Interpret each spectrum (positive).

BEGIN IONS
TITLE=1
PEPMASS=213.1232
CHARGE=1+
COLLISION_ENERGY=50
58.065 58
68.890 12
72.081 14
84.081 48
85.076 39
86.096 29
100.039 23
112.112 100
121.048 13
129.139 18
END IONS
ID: Best ion formula, uncertain: C10H17N2O3+. Observed at 12.3 min.
Fragment ions: 129.139 C7H17N2+ (loss of C3O3) | 112.112 C7H14N+ | 100.039 C4H6NO2+ | 86.096 C5H12N+ | 85.076 C4H9N2+ | 84.081 C5H10N+ | 72.081 C4H10N+ | 58.065 C3H8N+

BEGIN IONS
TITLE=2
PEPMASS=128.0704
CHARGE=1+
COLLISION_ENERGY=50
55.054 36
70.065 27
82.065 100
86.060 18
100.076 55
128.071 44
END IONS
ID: C6H10NO2+; most likely C6H9NO2 as [M+H]+. No structure assigned. Observed at 12.3 min.
Fragment ions: 128.071 C6H10NO2+ precursor | 100.076 C5H10NO+ (loss of CO) | 86.060 C4H8NO+ (loss of C2H2O) | 82.065 C5H8N+ (loss of CH2O2) | 70.065 C4H8N+ (loss of C2H2O2) | 55.054 C4H7+ (loss of C2H3NO2)

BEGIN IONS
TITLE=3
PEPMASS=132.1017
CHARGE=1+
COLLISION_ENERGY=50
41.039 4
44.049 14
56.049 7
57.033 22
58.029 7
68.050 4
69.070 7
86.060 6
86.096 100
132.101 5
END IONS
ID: Level 3: C6H13NO2 | [M+H]+ | Leucine or isomer | CC(C)CC(N)C(=O)O The isomer Norleucine (CCCCC(N)C(=O)O) fits about as well. Observed at 12.3 min.
Fragment ions: 132.101 C6H14NO2+ precursor | 86.096 C5H12N+ (loss of CH2O2) | 69.070 C5H9+ (loss of CH5NO2) | 44.049 C2H6N+ (loss of C4H8O2) | 41.039 C3H5+ (loss of C3H9NO2)

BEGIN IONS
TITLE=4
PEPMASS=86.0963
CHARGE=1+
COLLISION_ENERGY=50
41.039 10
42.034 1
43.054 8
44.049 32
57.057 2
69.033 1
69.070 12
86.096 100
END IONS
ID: Composition C5H12N+; not identified further. May be an in-source fragment. Observed at 12.3 min.
Fragment ions: 86.096 C5H12N+ precursor | 69.070 C5H9+ (loss of NH3) | 44.049 C2H6N+ (loss of C3H6) | 43.054 C3H7+ (loss of C2H5N) | 41.039 C3H5+ (loss of C2H7N)

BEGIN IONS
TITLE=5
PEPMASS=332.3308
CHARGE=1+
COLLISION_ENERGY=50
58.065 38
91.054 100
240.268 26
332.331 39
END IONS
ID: Benzyl-dimethyl-tetradecylammonium, CCCCCCCCCCCCCC[N+](C)(C)Cc1ccccc1 or a close isomer (C23H42N, [M]+). Observed at 12.3 min.
Structure candidates for C23H42N [M]+, most likely first: 0.97 Benzyl-dimethyl-tetradecylammonium, CCCCCCCCCCCCCC[N+](C)(C)Cc1ccccc1 | 0.03 something else
Fragment ions: 332.331 C23H42N+ precursor | 240.268 C16H34N+ (loss of C7H8) | 91.054 C7H7+ | 58.065 C3H8N+

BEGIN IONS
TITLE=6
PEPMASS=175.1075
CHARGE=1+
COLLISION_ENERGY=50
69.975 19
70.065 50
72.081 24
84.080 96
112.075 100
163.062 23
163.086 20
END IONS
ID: Composition C7H15N2O3+; not identified further. Observed at 12.3 min.
Structure candidates for C7H14N2O3 [M+H]+, most likely first: 0.14 N-epsilon-Formyl-L-lysine, NC(CCCCNC=O)C(=O)O | 0.86 something else
Fragment ions: 112.075 C6H10NO+ (loss of CH5NO2) | 84.080 C5H10N+ (loss of C2H5NO3) | 72.081 C4H10N+ | 70.065 C4H8N+

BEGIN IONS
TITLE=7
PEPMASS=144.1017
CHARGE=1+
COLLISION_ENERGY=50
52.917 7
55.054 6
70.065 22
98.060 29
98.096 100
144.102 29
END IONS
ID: Composition C7H14NO2+; not identified further. Observed at 12.3 min.
Fragment ions: 144.102 C7H14NO2+ precursor | 98.096 C6H12N+ (loss of CH2O2) | 98.060 C5H8NO+ (loss of C2H6O) | 70.065 C4H8N+ (loss of C3H6O2) | 55.054 C4H7+ (loss of C3H7NO2)

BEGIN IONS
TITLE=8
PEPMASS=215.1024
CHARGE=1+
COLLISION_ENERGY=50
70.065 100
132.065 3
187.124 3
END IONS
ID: C9H15N2O4+; most likely C9H14N2O4 as [M+H]+. No structure assigned. Observed at 12.3 min.
Fragment ions: 70.065 C4H8N+

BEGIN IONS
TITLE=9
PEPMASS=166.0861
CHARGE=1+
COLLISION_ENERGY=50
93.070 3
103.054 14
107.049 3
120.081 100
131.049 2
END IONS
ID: Level 2: Phenylalanine | C9H11NO2 | [M+H]+ | NC(Cc1ccccc1)C(=O)O. Observed at 12.3 min.
Fragment ions: 131.049 C9H7O+ (loss of H2O + NH3) | 120.081 C8H10N+ (loss of CH2O2) | 107.049 C7H7O+ (loss of C2H5NO) | 103.054 C8H7+ (loss of CH5NO2) | 93.070 C7H9+ (loss of C2H3NO2)

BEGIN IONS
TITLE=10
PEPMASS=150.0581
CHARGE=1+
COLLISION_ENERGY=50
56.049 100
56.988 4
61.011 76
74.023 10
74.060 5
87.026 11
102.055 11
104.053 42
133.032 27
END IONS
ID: [M+H]+ of Methionine (C5H11NO2S); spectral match. C(N)(CCSC)C(=O)O. Observed at 12.3 min.
Fragment ions: 133.032 C5H9O2S+ (loss of NH3) | 104.053 C4H10NS+ (loss of CH2O2) | 102.055 C4H8NO2+ (loss of CH4S) | 87.026 C4H7S+ (loss of CH5NO2) | 74.060 C3H8NO+ (loss of C2H4OS) | 74.023 C2H4NO2+ (loss of C3H8S) | 61.011 C2H5S+ (loss of C3H7NO2) | 56.049 C3H6N+ (loss of C2H6O2S)

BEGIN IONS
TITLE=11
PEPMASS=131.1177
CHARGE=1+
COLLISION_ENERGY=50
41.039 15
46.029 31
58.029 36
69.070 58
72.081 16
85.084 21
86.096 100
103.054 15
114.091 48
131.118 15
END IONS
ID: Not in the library, but it fragments like C3 1 N-Acyl Cadaverine (C=CC(=O)NCCCCCN) offset by -26.0157 = -C2H2. So [M+H]+ of C6H14N2O. The formula is firmer than the structure. Observed at 12.3 min.
Fragment ions: 131.118 C6H15N2O+ precursor | 114.091 C6H12NO+ (loss of NH3) | 86.096 C5H12N+ (loss of CH3NO) | 72.081 C4H10N+ (loss of C2H5NO) | 69.070 C5H9+ (loss of CH6N2O) | 58.029 C2H4NO+ (loss of C4H11N) | 46.029 CH4NO+ (loss of C5H11N)

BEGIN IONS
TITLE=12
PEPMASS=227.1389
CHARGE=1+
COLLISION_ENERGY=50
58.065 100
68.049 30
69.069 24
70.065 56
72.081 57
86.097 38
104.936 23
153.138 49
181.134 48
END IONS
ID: C11H19N2O3+; most likely C11H18N2O3 as [M+H]+. No structure assigned. Observed at 12.3 min.
Structure candidates for C11H18N2O3 [M+H]+, most likely first: 0.12 cyclo(L-Leu-L-4-Hyp), CC(C)CC1NC(=O)C2CC(O)CN2C1=O | 0.10 CC(C)CC1NC(=O)C2C(O)CCN2C1=O | 0.07 CCC(C)C1NC(=O)C2C(O)CCN2C1=O | 0.04 CCC(C)C1NC(=O)C2CCC(O)N2C1=O | 0.04 Staphyloamide A, CCC(C)C1NC(=O)C2(O)CCCN2C1=O | 0.63 something else
Fragment ions: 181.134 C10H17N2O+ (loss of CH2O2) | 153.138 C9H17N2+ (loss of C2H2O3) | 86.097 C5H12N+ | 72.081 C4H10N+ | 70.065 C4H8N+ | 69.069 C5H9+ | 68.049 C4H6N+ | 58.065 C3H8N+

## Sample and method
Instrument: Thermo Orbitrap Exploris 240
Run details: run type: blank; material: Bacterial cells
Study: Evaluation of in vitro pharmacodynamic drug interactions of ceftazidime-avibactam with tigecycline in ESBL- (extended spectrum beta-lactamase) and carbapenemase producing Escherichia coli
